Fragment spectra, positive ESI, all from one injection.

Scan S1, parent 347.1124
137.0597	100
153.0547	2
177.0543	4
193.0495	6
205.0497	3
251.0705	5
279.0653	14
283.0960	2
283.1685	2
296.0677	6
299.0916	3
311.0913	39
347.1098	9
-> Tentative composition C18H19O7+. This ion alone may not settle the call. RT 178 s.
Assigned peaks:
347.1098 C18H19O7+ (precursor)
311.0913 C18H15O5+ (loss of 2 H2O)
279.0653 C17H11O4+ (loss of CH8O3)
251.0705 C16H11O3+ (loss of C2H8O4)
193.0495 C10H9O4+ (loss of C8H10O3)
177.0543 C10H9O3+ (loss of C8H10O4)
137.0597 C8H9O2+

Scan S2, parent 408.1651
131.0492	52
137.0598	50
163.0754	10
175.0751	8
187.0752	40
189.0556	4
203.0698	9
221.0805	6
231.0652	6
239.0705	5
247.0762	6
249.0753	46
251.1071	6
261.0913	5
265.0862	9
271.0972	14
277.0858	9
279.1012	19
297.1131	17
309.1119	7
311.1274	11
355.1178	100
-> Ion C20H26NO8+, likely [M+NH4]+ of C20H22O8; structure open. RT 193 s.
Assigned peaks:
355.1178 C20H19O6+ (loss of 2 H2O + NH3)
311.1274 C19H19O4+ (loss of CH7NO4)
309.1119 C19H17O4+ (loss of CH9NO4)
279.1012 C18H15O3+ (loss of C2H11NO5)
277.0858 C18H13O3+ (loss of C2H13NO5)
271.0972 C16H15O4+ (loss of C4H11NO4)
265.0862 C17H13O3+ (loss of C3H13NO5)
261.0913 C18H13O2+ (loss of C2H13NO6)
251.1071 C17H15O2+ (loss of C3H11NO6)
249.0753 C13H13O5+ (loss of C7H13NO3)
247.0762 C17H11O2+ (loss of C3H15NO6)
231.0652 C13H11O4+ (loss of C7H15NO4)
221.0805 C12H13O4+ (loss of C8H13NO4)
203.0698 C12H11O3+
187.0752 C12H11O2+
175.0751 C11H11O2+
163.0754 C10H11O2+
137.0598 C8H9O2+
131.0492 C9H7O+

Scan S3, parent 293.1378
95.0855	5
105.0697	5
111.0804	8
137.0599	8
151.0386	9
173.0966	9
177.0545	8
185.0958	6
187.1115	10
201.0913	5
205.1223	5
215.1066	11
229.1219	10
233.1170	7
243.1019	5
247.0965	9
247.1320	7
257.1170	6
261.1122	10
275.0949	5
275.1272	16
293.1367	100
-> The ion is C16H21O5+. RT 180 s.
Assigned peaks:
293.1367 C16H21O5+ (precursor)
275.1272 C16H19O4+ (loss of H2O)
261.1122 C15H17O4+ (loss of CH4O)
257.1170 C16H17O3+ (loss of 2 H2O)
247.1320 C15H19O3+ (loss of CH2O2)
247.0965 C14H15O4+ (loss of C2H6O)
243.1019 C15H15O3+ (loss of CH6O2)
233.1170 C14H17O3+ (loss of C2H4O2)
229.1219 C15H17O2+ (loss of CH2O2 + H2O)
215.1066 C14H15O2+ (loss of C2H6O3)
205.1223 C13H17O2+ (loss of C3H4O3)
201.0913 C13H13O2+ (loss of C3H8O3)
187.1115 C13H15O+ (loss of C3H6O4)
185.0958 C13H13O+ (loss of C3H8O4)
177.0545 C10H9O3+ (loss of C6H12O2)
173.0966 C12H13O+ (loss of C4H8O4)
151.0386 C8H7O3+ (loss of C8H14O2)
137.0599 C8H9O2+ (loss of C8H12O3)
111.0804 C7H11O+ (loss of C9H10O4)
105.0697 C8H9+ (loss of C8H12O5)
95.0855 C7H11+ (loss of C9H10O5)

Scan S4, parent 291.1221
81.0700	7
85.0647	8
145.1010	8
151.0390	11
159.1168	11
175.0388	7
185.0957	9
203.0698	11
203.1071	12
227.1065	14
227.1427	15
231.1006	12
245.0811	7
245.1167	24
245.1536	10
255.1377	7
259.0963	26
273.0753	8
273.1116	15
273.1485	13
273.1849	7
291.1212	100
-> Tentative composition C16H19O5+. RT 188 s.
Assigned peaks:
291.1212 C16H19O5+ (precursor)
273.1116 C16H17O4+ (loss of H2O)
259.0963 C15H15O4+ (loss of CH4O)
245.1167 C15H17O3+ (loss of CH2O2)
245.0811 C14H13O4+ (loss of C2H6O)
231.1006 C14H15O3+ (loss of C2H4O2)
227.1065 C15H15O2+ (loss of CH2O2 + H2O)
203.1071 C13H15O2+ (loss of C3H4O3)
203.0698 C12H11O3+ (loss of C4H8O2)
185.0957 C13H13O+ (loss of C3H6O4)
175.0388 C10H7O3+ (loss of C6H12O2)
151.0390 C8H7O3+ (loss of C8H12O2)
85.0647 C5H9O+
81.0700 C6H9+

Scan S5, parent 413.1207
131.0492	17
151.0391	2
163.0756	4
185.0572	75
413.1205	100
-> The ion is C20H22NaO8+. This ion alone may not settle the call. RT 192 s.
Assigned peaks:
413.1205 C20H22NaO8+ (precursor)
185.0572 C10H10NaO2+
163.0756 C10H11O2+
131.0492 C9H7O+

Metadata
Source given for the study: environmental samples
Instrument: Q Exactive
Method: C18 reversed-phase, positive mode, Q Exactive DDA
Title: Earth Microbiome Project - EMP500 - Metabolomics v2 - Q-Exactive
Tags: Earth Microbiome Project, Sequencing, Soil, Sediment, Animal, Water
